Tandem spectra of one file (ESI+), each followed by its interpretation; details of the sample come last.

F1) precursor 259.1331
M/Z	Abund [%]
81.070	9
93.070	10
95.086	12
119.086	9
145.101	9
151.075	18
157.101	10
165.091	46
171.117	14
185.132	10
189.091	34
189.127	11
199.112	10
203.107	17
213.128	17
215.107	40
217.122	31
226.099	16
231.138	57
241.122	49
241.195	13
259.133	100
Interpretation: The ion is C16H19O3+. Confidence 1.00. Eluted at 305 s.
Peaks:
  81.070: C6H9+
  93.070: C7H9+
  95.086: C7H11+
  119.086: C9H11+
  151.075: C9H11O2+
  157.101: C12H13+
  165.091: C10H13O2+ (C6H6O lost)
  171.117: C13H15+ (C3H4O3 lost)
  185.132: C14H17+ (C2H2O3 lost)
  189.091: C12H13O2+ (C4H6O lost)
  189.127: C13H17O+ (C3H2O2 lost)
  199.112: C14H15O+ (C2H4O2 lost)
  203.107: C13H15O2+ (C3H4O lost)
  213.128: C15H17O+ (CH2O2 lost)
  215.107: C14H15O2+ (C2H4O lost)
  217.122: C14H17O2+ (C2H2O lost)
  226.099: C15H14O2+•
  231.138: C15H19O2+ (CO lost)
  241.122: C16H17O2+ (H2O lost)
  259.133: precursor

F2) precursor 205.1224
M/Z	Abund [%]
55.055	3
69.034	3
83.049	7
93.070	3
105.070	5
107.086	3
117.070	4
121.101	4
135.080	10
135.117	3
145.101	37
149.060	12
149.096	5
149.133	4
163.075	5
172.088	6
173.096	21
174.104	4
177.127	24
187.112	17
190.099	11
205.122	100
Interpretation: The ion is C13H17O2+. Confidence 1.00. Eluted at 304 s.
Peaks:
  55.055: C4H7+
  69.034: C4H5O+
  83.049: C5H7O+
  93.070: C7H9+
  105.070: C8H9+
  107.086: C8H11+ (C5H6O2 lost)
  117.070: C9H9+ (C4H8O2 lost)
  135.080: C9H11O+ (C4H6O lost)
  149.060: C9H9O2+ (C4H8 lost)
  149.096: C10H13O+ (C3H4O lost)
  149.133: C11H17+ (C2O2 lost)
  163.075: C10H11O2+ (C3H6 lost)
  172.088: C12H12O+•
  173.096: C12H13O+ (CH4O lost)
  177.127: C12H17O+ (CO lost)
  187.112: C13H15O+ (H2O lost)
  190.099: C12H14O2+•
  205.122: precursor

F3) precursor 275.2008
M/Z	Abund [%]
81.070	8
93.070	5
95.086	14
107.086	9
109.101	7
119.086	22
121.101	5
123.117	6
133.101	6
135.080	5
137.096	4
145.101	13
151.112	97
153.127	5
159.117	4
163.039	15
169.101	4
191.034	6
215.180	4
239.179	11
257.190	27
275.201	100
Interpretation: The ion is C18H27O2+. Confidence 1.00. Eluted at 307 s.
Peaks:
  81.070: C6H9+
  93.070: C7H9+
  95.086: C7H11+
  107.086: C8H11+
  109.101: C8H13+
  119.086: C9H11+
  123.117: C9H15+
  135.080: C9H11O+
  137.096: C9H13O+
  151.112: C10H15O+
  153.127: C10H17O+
  239.179: C18H23+ (2 H2O lost)
  257.190: C18H25O+ (H2O lost)
  275.201: precursor

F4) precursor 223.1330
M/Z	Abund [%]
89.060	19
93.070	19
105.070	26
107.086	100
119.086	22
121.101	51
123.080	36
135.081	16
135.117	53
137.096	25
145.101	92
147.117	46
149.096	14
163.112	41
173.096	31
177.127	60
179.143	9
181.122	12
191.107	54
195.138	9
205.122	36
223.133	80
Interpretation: Ion C13H19O3+, likely [M+H]+ of C13H18O3; structure open. Confidence 0.73. Eluted at 303 s.
Peaks:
  93.070: C7H9+
  105.070: C8H9+
  107.086: C8H11+
  119.086: C9H11+
  123.080: C8H11O+
  135.081: C9H11O+ (C4H8O2 lost)
  137.096: C9H13O+ (C4H6O2 lost)
  147.117: C11H15+ (C2H4O3 lost)
  149.096: C10H13O+ (C3H6O2 lost)
  163.112: C11H15O+ (C2H4O2 lost)
  173.096: C12H13O+ (CH6O2 lost)
  177.127: C12H17O+ (CH2O2 lost)
  179.143: C12H19O+ (CO2 lost)
  181.122: C11H17O2+ (C2H2O lost)
  191.107: C12H15O2+ (CH4O lost)
  195.138: C12H19O2+ (CO lost)
  205.122: C13H17O2+ (H2O lost)
  223.133: precursor

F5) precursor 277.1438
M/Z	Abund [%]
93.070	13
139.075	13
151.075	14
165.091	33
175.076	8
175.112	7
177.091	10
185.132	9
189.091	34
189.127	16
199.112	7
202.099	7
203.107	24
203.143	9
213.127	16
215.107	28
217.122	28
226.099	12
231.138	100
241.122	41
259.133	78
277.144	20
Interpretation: Ion C16H21O4+, likely [M+H]+ of C16H20O4; structure open. Confidence 0.85. Eluted at 304 s.
Peaks:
  93.070: C7H9+
  139.075: C8H11O2+
  151.075: C9H11O2+
  165.091: C10H13O2+
  175.076: C11H11O2+
  175.112: C12H15O+
  177.091: C11H13O2+
  185.132: C14H17+ (C2H4O4 lost)
  189.091: C12H13O2+ (C4H8O2 lost)
  189.127: C13H17O+ (C3H4O3 lost)
  199.112: C14H15O+ (C2H6O3 lost)
  203.107: C13H15O2+ (C3H6O2 lost)
  203.143: C14H19O+ (C2H2O3 lost)
  213.127: C15H17O+ (CH2O2 + H2O lost)
  215.107: C14H15O2+ (C2H6O2 lost)
  217.122: C14H17O2+ (C2H4O2 lost)
  226.099: C15H14O2+•
  231.138: C15H19O2+ (CH2O2 lost)
  241.122: C16H17O2+ (2 H2O lost)
  259.133: C16H19O3+ (H2O lost)
  277.144: precursor
Ranked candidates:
  CC1=C(C)C(=O)C(CCC2(C)CCC(=O)O2)=C(C)C1=O as [M+H]+ 0.21
  CC(=CCC1=C(C)C(=O)C(C)=C(C)C1=O)CCC(=O)O as [M+H]+ 0.16
  Tocopheronic acid, CC1=C(C)C(=O)C(CCC(C)(O)CCC(=O)O)=C(C)C1=O as [M+H-H2O]+ 0.07
  other 0.56

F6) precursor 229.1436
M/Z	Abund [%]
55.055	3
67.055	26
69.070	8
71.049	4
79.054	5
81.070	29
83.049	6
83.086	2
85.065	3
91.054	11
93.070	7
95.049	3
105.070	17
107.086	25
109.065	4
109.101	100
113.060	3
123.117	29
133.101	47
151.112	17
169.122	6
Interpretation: Ion C12H21O4+, likely [M+H]+ of C12H20O4; structure open. Confidence 0.83. Eluted at 303 s.
Peaks:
  67.055: C5H7+
  69.070: C5H9+
  71.049: C4H7O+
  79.054: C6H7+
  81.070: C6H9+
  83.049: C5H7O+
  91.054: C7H7+
  93.070: C7H9+
  105.070: C8H9+
  107.086: C8H11+
  109.101: C8H13+
  123.117: C9H15+
  151.112: C10H15O+ (C2H6O3 lost)
  169.122: C10H17O2+ (C2H4O2 lost)

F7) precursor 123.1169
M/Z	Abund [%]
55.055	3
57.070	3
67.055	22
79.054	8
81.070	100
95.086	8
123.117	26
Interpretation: The ion is C9H15+. Confidence 1.00. Eluted at 302 s.
Peaks:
  67.055: C5H7+ (C4H8 lost)
  79.054: C6H7+ (C3H8 lost)
  81.070: C6H9+ (C3H6 lost)
  95.086: C7H11+ (C2H4 lost)
  123.117: precursor

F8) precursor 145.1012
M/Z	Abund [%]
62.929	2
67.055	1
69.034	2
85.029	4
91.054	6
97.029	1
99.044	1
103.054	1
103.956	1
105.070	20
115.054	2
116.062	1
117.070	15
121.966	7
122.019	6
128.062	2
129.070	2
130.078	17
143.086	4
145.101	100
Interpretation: The ion is C11H13+. Confidence 1.00. Eluted at 305 s.
Peaks:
  67.055: C5H7+ (C6H6 lost)
  91.054: C7H7+ (C4H6 lost)
  105.070: C8H9+ (C3H4 lost)
  115.054: C9H7+ (C2H6 lost)
  117.070: C9H9+ (C2H4 lost)
  129.070: C10H9+ (CH4 lost)
  130.078: C10H10+•

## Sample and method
Source given for the study: environmental samples
Mass spectrometer: Q Exactive
Study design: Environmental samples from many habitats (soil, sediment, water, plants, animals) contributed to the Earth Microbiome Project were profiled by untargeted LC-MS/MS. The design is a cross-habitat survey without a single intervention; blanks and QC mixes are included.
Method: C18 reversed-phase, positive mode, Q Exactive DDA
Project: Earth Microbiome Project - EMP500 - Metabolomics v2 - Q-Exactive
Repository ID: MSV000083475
